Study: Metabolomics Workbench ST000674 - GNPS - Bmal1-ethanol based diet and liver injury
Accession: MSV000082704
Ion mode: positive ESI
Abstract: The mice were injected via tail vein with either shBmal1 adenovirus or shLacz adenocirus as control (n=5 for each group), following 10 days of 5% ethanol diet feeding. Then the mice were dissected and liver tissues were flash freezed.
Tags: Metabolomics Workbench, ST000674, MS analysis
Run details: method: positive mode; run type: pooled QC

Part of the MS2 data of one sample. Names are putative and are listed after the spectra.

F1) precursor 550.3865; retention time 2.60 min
550.386(100) precursor
184.073(19) C5H15NO4P+
533.280(18)
532.376(9) C28H55NO6P+ (H2O lost)
104.108(3) C5H14NO+
119.086(3) C9H11+
120.090(2)
124.999(1) C2H6O4P+
399.205(1)
367.320(1) C23H43O3+
133.064(1)
264.132(1)
258.112(1)
263.129(1)
473.302(1)
532.279(1)
86.097(1)
413.190(1)
548.638(1)
398.203(1)
F2) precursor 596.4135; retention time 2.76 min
596.418(100) precursor
403.358(71) C27H47O2+
561.487(23)
137.060(17) C8H9O2+
543.365(17)
543.479(6)
468.360(5)
579.497(5)
427.358(4) C29H47O2+
578.497(3)
141.018(2)
560.472(2)
525.461(2)
579.393(2)
161.059(2)
279.231(2)
536.377(1)
203.072(1)
194.062(1)
405.370(1)
455.356(1)
405.300(1)
277.069(1)
233.082(1)
533.466(1)
159.028(1)
578.459(1)
536.288(1)
507.344(1)
317.204(1)
243.071(1)
F3) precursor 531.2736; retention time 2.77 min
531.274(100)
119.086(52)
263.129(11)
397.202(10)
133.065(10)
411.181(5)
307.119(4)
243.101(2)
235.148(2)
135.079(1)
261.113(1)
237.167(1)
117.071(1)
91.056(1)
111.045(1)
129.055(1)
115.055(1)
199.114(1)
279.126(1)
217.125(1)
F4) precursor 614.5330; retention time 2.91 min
281.248(100) C18H33O2+
317.269(68) C18H37O4+
263.238(33) C18H31O+
597.508(30) C36H69O6+ (NH3 lost)
579.497(27) C36H67O5+ (H2O + NH3 lost)
299.258(27) C18H35O3+
614.535(26) precursor
245.226(14) C18H29+
561.480(10)
543.484(3)
193.160(3)
179.143(3)
111.117(2)
135.118(2)
211.165(2)
207.175(2)
147.117(2)
221.228(2)
149.134(2)
133.102(2)
97.103(2)
171.101(2)
185.154(2)
155.109(2)
189.164(2)
83.087(2)
161.132(2)
125.137(2)
167.142(2)
421.411(2)
197.154(2)
199.167(2)
423.380(2)
151.111(2)
165.162(1)
235.243(1)
F5) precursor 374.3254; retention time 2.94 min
357.300(100) C21H41O4+ (NH3 lost)
339.288(99) C21H39O3+ (H2O + NH3 lost)
265.252(80) C18H33O+
247.241(42)
374.328(32) precursor
283.263(13) C18H35O2+ (C3H9NO2 lost)
135.115(12)
149.130(7)
121.102(7) C9H13+
69.073(7)
83.087(6)
123.118(6) C9H15+
109.103(6)
165.161(6)
67.060(5)
97.105(5)
111.120(4)
95.087(4)
81.071(4)
181.156(4)
93.074(4)
177.162(4)
191.180(3)
153.127(3)
151.152(2)
137.130(2)
125.098(2)
84.081(2)
57.072(1)
55.056(1)
F6) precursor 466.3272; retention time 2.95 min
466.329(100) precursor
294.315(27) C20H40N+
312.326(17) C20H42NO+
448.320(14) C23H47NO5P+ (H2O lost)
423.284(3)
155.011(2) C3H8O5P+
392.296(2)
413.338(1)
449.359(1)
423.305(1)
239.141(1)
F7) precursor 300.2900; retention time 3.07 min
283.264(100) C18H35O2+ (NH3 lost)
265.253(46) C18H33O+ (H2O + NH3 lost)
247.244(31) C18H31+ (2 H2O + NH3 lost)
300.294(16)
135.115(13)
149.134(8) C11H17+
181.159(7)
283.175(7)
163.143(6)
107.083(6)
191.178(5)
121.103(5)
213.179(5)
125.096(5) C8H13O+
187.000(5)
81.071(5)
93.074(4)
97.065(4)
97.102(4)
57.073(4)
185.161(4)
265.186(4)
55.054(3)
67.057(3)
167.148(3)
109.101(3)
139.111(3)
199.167(3)
195.179(3)
111.115(3)
240.988(3)
240.191(3)
219.187(3)
71.084(3)
129.091(3)
79.056(2)
F8) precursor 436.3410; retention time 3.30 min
436.344(100) precursor
391.285(65) C24H39O4+ (C2H7N lost)
149.023(59) C8H5O3+
167.034(11) C8H7O4+
279.161(11) C16H23O4+
261.151(5)
401.313(3)
71.088(2)
121.030(2)
113.131(2)
57.073(1)
293.173(1)
401.351(1)
383.327(1)
419.347(1)
262.988(1)
127.091(1)
121.100(1)
F9) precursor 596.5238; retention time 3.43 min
561.487(100) C36H65O4+ (H2O + NH3 lost)
543.477(49) C36H63O3+ (2 H2O + NH3 lost)
596.518(48)
579.498(45) C36H67O5+ (NH3 lost)
525.469(20) C36H61O2+ (H9NO3 lost)
515.469(6) C31H63O5+ (C5H7N lost)
279.228(5)
407.388(4) C27H51O2+
263.238(3)
281.241(3)
415.363(3)
507.451(3)
153.124(3)
493.277(2)
431.379(2)
419.348(2)
403.359(2)
533.459(2)
515.496(2)
507.436(2)
462.370(2)
165.124(2)
237.219(2)
399.379(2)
280.237(2)
95.089(2)
88.112(2)
187.148(2)
184.077(2)
181.117(1)
307.262(1)
389.384(1)
579.534(1)
561.441(1)
497.475(1)
219.190(1)
F10) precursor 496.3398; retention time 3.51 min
496.337(100) precursor
184.073(22) C9H12O4+•
414.264(17) C18H41NO7P+ (C6H10 lost)
104.108(5) C5H14NO+
283.180(5)
479.236(2)
86.095(2)
59.063(1)
478.330(1) C24H49NO6P+ (H2O lost)
461.396(1)
313.266(1)
125.003(1)
57.070(1)
F11) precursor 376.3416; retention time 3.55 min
341.304(100) C21H41O3+ (H2O + NH3 lost)
359.317(63) C21H43O4+ (NH3 lost)
267.270(22) C18H35O+
285.279(11) C18H37O2+ (C3H9NO2 lost)
256.963(8)
95.089(7)
316.184(4)
71.087(4)
111.115(3)
256.977(3)
85.103(3)
57.072(2)
81.073(2)
133.087(2)
123.119(2)
315.991(2)
293.192(2)
183.210(2)
235.133(1)
83.085(1)
97.102(1)
340.245(1)
313.211(1)
109.103(1)
167.180(1)
161.107(1)
88.110(1)
255.968(1)
137.133(1)
F12) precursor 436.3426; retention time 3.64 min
436.342(100) precursor
149.023(58) C8H5O3+
391.285(50) C24H39O4+ (C2H7N lost)
167.035(10) C8H7O4+
279.160(8) C16H23O4+
113.134(4)
261.152(3)
419.367(3)
418.362(2)
57.071(2)
121.025(2)
419.388(1)
401.342(1)
383.329(1)
376.065(1)
88.110(1)
419.295(1)
212.086(1)
323.226(1)
71.088(1)
71.096(1)

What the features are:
F1 (550.3865): [M+H]+ of LPC 20:1, C28H56NO7P (rule-based lipid annotation).
F2 (596.4135): Likely formula C33H54O8 ([M+NH4]+, ion C33H58NO8+).
F3 (531.2736): No annotation.
F4 (614.5330): Likely formula C36H68O6 ([M+NH4]+, ion C36H72NO6+).
F5 (374.3254): Lipid MG 18:1 (C21H40O4, [M+NH4]+); chains and positions are not fixed.
F6 (466.3272): Likely formula C23H48NO6P ([M+H]+, ion C23H49NO6P+). Likely class: Glycerophospholipids.
F7 (300.2900): Composition C18H38NO2+; not identified further.
F8 (436.3410): Likely formula C26H42O4 ([M+NH4]+, ion C26H46NO4+). Likely class: Benzene and substituted derivatives.
F9 (596.5238): Best ion formula, uncertain: C36H70NO5+.
F10 (496.3398): Level 3: LPC 16:0 | C24H50NO7P | [M+H]+. The spectrum gives chain length, not branching or attachment site.
F11 (376.3416): Composition C21H46NO4+; not identified further. This ion alone may not settle the call.
F12 (436.3426): Likely formula C26H42O4 ([M+NH4]+, ion C26H46NO4+). Likely class: Benzene and substituted derivatives.
